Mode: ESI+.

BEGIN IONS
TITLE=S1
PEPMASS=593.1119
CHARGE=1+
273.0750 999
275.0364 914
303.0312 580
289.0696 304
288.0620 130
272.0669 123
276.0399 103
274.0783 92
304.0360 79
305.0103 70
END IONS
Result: Not annotated. Elutes at 295 s.

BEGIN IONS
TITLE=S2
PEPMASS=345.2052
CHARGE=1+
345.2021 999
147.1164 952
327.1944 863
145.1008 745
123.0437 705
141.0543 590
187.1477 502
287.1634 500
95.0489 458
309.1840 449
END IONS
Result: No confident match or formula. Elutes at 298 s.

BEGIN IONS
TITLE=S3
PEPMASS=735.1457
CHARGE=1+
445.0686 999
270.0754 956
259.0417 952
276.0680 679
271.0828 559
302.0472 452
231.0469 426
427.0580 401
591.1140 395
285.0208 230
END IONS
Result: Unknown. Elutes at 300 s.

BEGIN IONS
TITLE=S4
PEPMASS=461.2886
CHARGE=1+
425.2669 999 C27H37O4+ loss of 2 H2O
461.2878 640 C27H41O6+ precursor
443.2773 587 C27H39O5+ loss of H2O
407.2563 515 C27H35O3+ loss of 3 H2O
85.0646 329 C5H9O+
113.0594 273 C6H9O2+
265.1581 258
283.1687 224 C19H23O2+ loss of C8H18O4
311.1995 167 C21H27O2+ loss of C6H14O4
426.2703 161
END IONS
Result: The ion is C27H41O6+. Elutes at 301 s.

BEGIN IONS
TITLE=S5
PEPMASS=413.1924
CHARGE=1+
413.1919 999 C22H30NaO6+ precursor
193.0467 519 C8H10NaO4+
243.1350 179 C14H20NaO2+ loss of C8H10O4
214.1066 52
359.1838 36 C21H27O5+ loss of CH3NaO
81.0697 35 C6H9+
173.1321 34 C13H17+
109.1009 33 C8H13+
95.0852 31 C7H11+
182.1172 30
END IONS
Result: C22H30NaO6+; most likely C22H30O6 as [M+Na]+. No structure assigned. Elutes at 301 s.

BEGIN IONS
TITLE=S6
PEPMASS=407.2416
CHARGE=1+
123.0437 999 C7H7O2+
311.1995 503 C21H27O2+ loss of C2H8O4
407.2469 481
109.1009 440 C8H13+
329.2101 428 C21H29O3+ loss of C2H6O3
189.1633 376 C14H21+
119.0852 360 C9H11+
371.2206 325 C23H31O4+ loss of 2 H2O
187.1477 291 C14H19+
145.1008 288 C11H13+
END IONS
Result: C23H35O6+; most likely C23H34O6 as [M+H]+. No structure assigned. Elutes at 302 s.

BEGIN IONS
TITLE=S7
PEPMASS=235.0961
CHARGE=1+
235.0955 999 C13H15O4+ precursor
217.0853 989 C13H13O3+ loss of H2O
191.0697 475 C11H11O3+ loss of C2H4O
189.0905 390 C12H13O2+ loss of CH2O2
175.0749 349 C11H11O2+ loss of C2H4O2
165.0542 223 C9H9O3+ loss of C4H6O
161.0956 209 C11H13O+ loss of C2H2O3
185.0592 162 C12H9O2+ loss of CH6O2
174.0670 117 C11H10O2+•
218.0887 60
END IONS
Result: C13H15O4+; most likely C13H14O4 as [M+H]+. No structure assigned. Elutes at 302 s.

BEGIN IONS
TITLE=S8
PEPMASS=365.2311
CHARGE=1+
365.2306 999 C21H33O5+ precursor
329.2100 775 C21H29O3+ loss of 2 H2O
347.2204 687 C21H31O4+ loss of H2O
81.0697 675 C6H9+
109.1009 655 C8H13+
237.1107 484 C13H17O4+ loss of C8H16O
95.0853 473 C7H11+
123.0436 431 C7H7O2+
189.1633 387 C14H21+ loss of C7H12O5
119.0853 377 C9H11+
END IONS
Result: The ion is C21H33O5+. Class: Prenol lipids. Elutes at 302 s.

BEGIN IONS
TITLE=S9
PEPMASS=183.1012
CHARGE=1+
183.1012 999 C10H15O3+ precursor
141.0543 790 C7H9O3+ loss of C3H6
123.0437 207 C7H7O2+ loss of C3H8O
165.0906 204 C10H13O2+ loss of H2O
111.0438 98
139.0751 43 C8H11O2+ loss of C2H4O
125.0594 37 C7H9O2+ loss of C3H6O
142.0580 35
123.0801 31 C8H11O+ loss of C2H4O2
55.0544 29
END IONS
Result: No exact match. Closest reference: 2-Methyl-5-(prop-1-en-2-yl)cyclohex-3-enone, C=C(C)C1C=CC(C)C(=O)C1 ([M+H]+ 151.1117), shifted by +31.9898 (+O2). Ion C10H15O3+, neutral C10H14O3. Likely change: two more oxygens. Treat the relationship as a lead only. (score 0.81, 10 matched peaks). Elutes at 302 s.

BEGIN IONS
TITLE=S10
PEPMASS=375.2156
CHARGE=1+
357.2050 999 C22H29O4+ loss of H2O
123.0437 353 C7H7O2+
219.1010 293 C13H15O3+ loss of C9H16O2
167.0335 291 C8H7O4+
151.0386 271 C8H7O3+
97.0646 236 C6H9O+
109.1010 215 C8H13+
339.1943 199 C22H27O3+ loss of 2 H2O
69.0698 198 C5H9+
81.0697 178 C6H9+
END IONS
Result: The ion is C22H31O5+. Elutes at 304 s.

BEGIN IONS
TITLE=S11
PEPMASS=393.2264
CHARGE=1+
153.0542 999 C8H9O3+
357.2050 788 C22H29O4+ loss of 2 H2O
139.0387 725 C7H7O3+
375.2159 695 C22H31O5+ loss of H2O
393.2256 549 C22H33O6+ precursor
343.1891 509 C21H27O4+ loss of CH6O2
123.0437 489 C7H7O2+
325.1787 482 C21H25O3+ loss of CH8O3
107.0853 340 C8H11+
81.0697 338 C6H9+
END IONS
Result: The ion is C22H33O6+. Elutes at 305 s.

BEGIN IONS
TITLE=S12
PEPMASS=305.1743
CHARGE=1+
113.0594 999 C6H9O2+ loss of C12H16O2
147.1165 178 C11H15+ loss of C7H10O4
272.0673 129
305.1750 113 C18H25O4+ precursor
114.0628 99
287.1635 94 C18H23O3+ loss of H2O
161.1321 62 C12H17+ loss of C6H8O4
189.1270 49 C13H17O+ loss of C5H8O3
69.0334 42 C4H5O+
145.1009 42 C11H13+ loss of C7H12O4
END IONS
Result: The ion is C18H25O4+. Elutes at 305 s.

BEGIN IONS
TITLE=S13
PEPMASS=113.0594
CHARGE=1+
113.0594 999 C6H9O2+ precursor
69.0334 665 C4H5O+ loss of C2H4O
96.0806 85
70.0651 48
79.0541 30
67.0542 29 C5H7+ loss of CH2O2
70.0286 24
69.0698 22
95.0489 21
68.0495 21
END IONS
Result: The ion is C6H9O2+. Elutes at 306 s.
Ranked candidates for C6H10O3 [M+H-H2O]+: (Hydroxyethyl)methacrylate, C=C(C)C(=O)OCCO, p=39%; other, p=61%

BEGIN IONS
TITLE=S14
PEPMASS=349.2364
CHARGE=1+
109.1009 999 C8H13+
331.2257 726 C21H31O3+ loss of H2O
313.2153 477 C21H29O2+ loss of 2 H2O
141.0543 447 C7H9O3+
123.0437 392 C7H7O2+
191.1790 384 C14H23+ loss of C7H10O4
95.0489 360 C6H7O+
317.0799 350
135.1165 347 C10H15+
121.1009 321
END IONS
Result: The ion is C21H33O4+. Elutes at 308 s.

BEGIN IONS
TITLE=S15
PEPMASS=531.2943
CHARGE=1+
531.2934 999 C30H43O8+ precursor
267.1736 724 C19H23O+
409.2722 663 C27H37O3+ loss of C3H6O5
513.2831 517 C30H41O7+ loss of H2O
297.2204 502 C21H29O+
113.0594 470 C6H9O2+
85.0646 462 C5H9O+
455.2413 296 C27H35O6+ loss of C3H8O2
123.0801 263 C8H11O+
487.1287 261
END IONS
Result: The ion is C30H43O8+. Elutes at 309 s.

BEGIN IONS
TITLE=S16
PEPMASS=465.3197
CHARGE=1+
287.1998 999 C19H27O2+ loss of C8H18O4
305.2102 955 C19H29O3+ loss of C8H16O3
447.3090 382 C27H43O5+ loss of H2O
269.1893 205
465.3189 184 C27H45O6+ precursor
173.1320 178 C13H17+
85.0646 173 C5H9O+
145.1008 143 C11H13+
251.1789 136 C19H23+
113.0594 134 C6H9O2+
END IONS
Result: The ion is C27H45O6+. Elutes at 309 s.

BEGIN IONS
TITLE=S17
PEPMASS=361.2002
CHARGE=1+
123.0438 999 C7H7O2+
343.1898 731 C21H27O4+ loss of H2O
153.0543 550 C8H9O3+
95.0489 356 C6H7O+
145.1008 284 C11H13+
147.1165 265 C11H15+
361.2001 258 C21H29O5+ precursor
325.1797 257 C21H25O3+ loss of 2 H2O
297.1842 231 C20H25O2+ loss of CH2O2 + H2O
109.1010 213 C8H13+
END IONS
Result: The ion is C21H29O5+. Elutes at 311 s.

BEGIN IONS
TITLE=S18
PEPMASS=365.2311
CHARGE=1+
347.2207 999 C21H31O4+ loss of H2O
329.2102 906 C21H29O3+ loss of 2 H2O
365.2310 891 C21H33O5+ precursor
189.1634 604 C14H21+ loss of C7H12O5
123.0437 477 C7H7O2+
121.1009 374
141.0543 321 C7H9O3+
311.1999 285 C21H27O2+ loss of 3 H2O
109.1010 285 C8H13+
147.1165 282 C11H15+
END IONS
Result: C21H33O5+; most likely C21H32O5 as [M+H]+. No structure assigned. Elutes at 313 s.

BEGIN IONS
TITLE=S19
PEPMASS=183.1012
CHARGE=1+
183.1012 999 C10H15O3+ precursor
141.0543 397 C7H9O3+ loss of C3H6
165.0906 179 C10H13O2+ loss of H2O
123.0437 176 C7H7O2+ loss of C3H8O
111.0438 124 C6H7O2+ loss of C4H8O
139.0751 50 C8H11O2+ loss of C2H4O
125.0595 42 C7H9O2+ loss of C3H6O
55.0544 38 C4H7+ loss of C6H8O3
123.0801 36 C8H11O+ loss of C2H4O2
137.0958 31 C9H13O+ loss of CH2O2
END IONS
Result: The ion is C10H15O3+. Possibly formed in the source. Elutes at 313 s.

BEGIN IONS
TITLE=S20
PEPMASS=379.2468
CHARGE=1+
109.1009 999 C8H13+
189.1633 850 C14H21+ loss of C8H14O5
81.0697 693 C6H9+
123.0437 677 C7H7O2+
119.0853 659 C9H11+
379.2474 640 C22H35O5+ precursor
95.0853 605 C7H11+
311.1996 587 C21H27O2+ loss of CH8O3
121.1009 549
343.2258 537 C22H31O3+ loss of 2 H2O
END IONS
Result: The ion is C22H35O5+. Elutes at 314 s.

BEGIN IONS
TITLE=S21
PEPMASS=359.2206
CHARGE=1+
341.2100 999 C22H29O3+ loss of H2O
135.0437 304 C8H7O2+
97.0646 209 C6H9O+
151.0386 201 C8H7O3+
203.1062 198 C13H15O2+ loss of C9H16O2
359.2205 188 C22H31O4+ precursor
107.0489 184 C7H7O+
323.1995 176 C22H27O2+ loss of 2 H2O
109.1010 161 C8H13+
81.0706 129 C6H9+
END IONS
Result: The ion is C22H31O4+. Elutes at 315 s.

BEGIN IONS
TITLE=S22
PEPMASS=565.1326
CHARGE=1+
485.1218 999 C28H21O8+ loss of CH4O4
529.1118 387 C29H21O10+ loss of 2 H2O
243.0645 269 C14H11O4+
273.0749 156 C15H13O5+
486.1268 154
272.0671 147 C15H12O5+•
271.0592 114 C15H11O5+
547.3592 108
501.1173 105 C28H21O9+ loss of CH2O2 + H2O
455.1126 74 C27H19O7+ loss of C2H6O5
END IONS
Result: C29H25O12+; most likely C29H24O12 as [M+H]+. No structure assigned. Elutes at 317 s.
Ranked candidates for C29H24O12 [M+H]+: COc1cc(O)c(C(=O)O)c(-c2c(C)cc(O)c(O)c2-c2c(O)c(O)cc(C)c2-c2cc(O)cc(O)c2C(=O)O)c1 (in silico), p=13%; other, p=87%

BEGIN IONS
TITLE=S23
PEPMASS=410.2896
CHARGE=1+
365.2311 999 C21H33O5+ loss of C2H7N
269.1895 497
369.2027 447
109.1009 327 C8H13+
85.0646 320 C5H9O+
95.0854 300 C7H11+
267.1739 292
107.0852 268 C8H11+
81.0697 266 C6H9+
145.1009 239 C11H13+
END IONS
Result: C23H40NO5+; most likely C23H36O5 as [M+NH4]+. No structure assigned. Elutes at 318 s.

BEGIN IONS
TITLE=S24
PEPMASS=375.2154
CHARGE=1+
145.1008 999 C11H13+
375.2166 892 C22H31O5+ precursor
139.0386 744 C7H7O3+
187.1477 728 C14H19+ loss of C8H12O5
147.1164 710 C11H15+
85.0282 681 C4H5O2+
357.2052 577 C22H29O4+ loss of H2O
325.1789 573 C21H25O3+ loss of CH6O2
123.0437 517 C7H7O2+
185.1321 492 C14H17+ loss of C8H14O5
END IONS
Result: The ion is C22H31O5+. Elutes at 318 s.

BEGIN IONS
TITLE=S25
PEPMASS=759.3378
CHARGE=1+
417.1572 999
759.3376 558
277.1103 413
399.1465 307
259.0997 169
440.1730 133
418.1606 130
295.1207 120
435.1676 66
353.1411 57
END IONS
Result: No confident match or formula. Elutes at 320 s.

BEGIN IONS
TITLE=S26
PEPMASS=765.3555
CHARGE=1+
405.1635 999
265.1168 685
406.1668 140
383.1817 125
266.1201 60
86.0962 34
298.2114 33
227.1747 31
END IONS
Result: Unknown. Elutes at 321 s.

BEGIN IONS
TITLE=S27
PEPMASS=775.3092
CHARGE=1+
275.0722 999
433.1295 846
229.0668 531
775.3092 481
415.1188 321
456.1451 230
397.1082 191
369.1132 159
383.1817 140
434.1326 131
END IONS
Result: No annotation. Elutes at 321 s.

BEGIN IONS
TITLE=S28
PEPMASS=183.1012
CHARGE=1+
183.1012 999 C10H15O3+ precursor
141.0543 249 C7H9O3+ loss of C3H6
123.0437 177 C7H7O2+ loss of C3H8O
165.0906 161 C10H13O2+ loss of H2O
111.0438 142 C6H7O2+ loss of C4H8O
139.0751 50 C8H11O2+ loss of C2H4O
55.0544 49 C4H7+ loss of C6H8O3
125.0594 49 C7H9O2+ loss of C3H6O
123.0801 42 C8H11O+ loss of C2H4O2
119.0853 34 C9H11+ loss of CH2O2 + H2O
END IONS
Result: C10H15O3+; most likely C10H14O3 as [M+H]+. No structure assigned. Elutes at 323 s.

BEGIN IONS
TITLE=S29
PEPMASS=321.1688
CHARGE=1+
163.1114 999 C11H15O+ loss of C7H10O4
321.1689 993 C18H25O5+ precursor
303.1582 791 C18H23O4+ loss of H2O
285.1478 724 C18H21O3+ loss of 2 H2O
181.1219 559 C11H17O2+ loss of C7H8O3
267.1374 521 C18H19O2+ loss of 3 H2O
123.0438 495 C7H7O2+ loss of C11H18O3
231.0647 409
121.1010 331
145.1009 329 C11H13+ loss of C7H12O5
END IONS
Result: C18H25O5+; most likely C18H24O5 as [M+H]+. No structure assigned. Elutes at 324 s.
Ranked candidates for C18H24O5 [M+H]+: CC12CCC3C(CCC4(O)C(O)C(=O)C=CC34O)C1CCC2=O, p=4%; Tricycloalternarene L, CC(CCC(=O)O)C1=CCC2(C)OC3=C(CC12)C(=O)CCC3O, p=3%; Tricycloalternarene a, CC(CCC(=O)O)C1=CCC2(C)OC3=C(CC12)C(=O)C(O)CC3, p=3%; other, p=90%

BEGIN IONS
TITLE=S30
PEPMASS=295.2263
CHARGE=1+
277.2156 999 C18H29O2+ loss of H2O
81.0697 732 C6H9+
67.0542 712 C5H7+
93.0697 668 C7H9+
95.0853 517 C7H11+
107.0853 486 C8H11+ loss of C10H20O3
109.1010 454 C8H13+ loss of C10H18O3
121.1010 396
147.1165 338 C11H15+ loss of C7H16O3
119.0852 337 C9H11+ loss of C9H20O3
END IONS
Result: The ion is C18H31O3+. Elutes at 324 s.

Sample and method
Sample origin: Alternaria
Instrument: Q Exactive
Preparation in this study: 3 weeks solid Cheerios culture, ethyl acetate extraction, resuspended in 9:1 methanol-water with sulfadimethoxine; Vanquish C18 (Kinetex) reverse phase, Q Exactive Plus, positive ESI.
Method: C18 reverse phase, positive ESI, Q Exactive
Time: 3 weeks
Extract: ethyl acetate
Material: fungal culture extract
Title: Chemical and Genetic Fungal Diversity
Tags: LCMS, ALTERNARIA
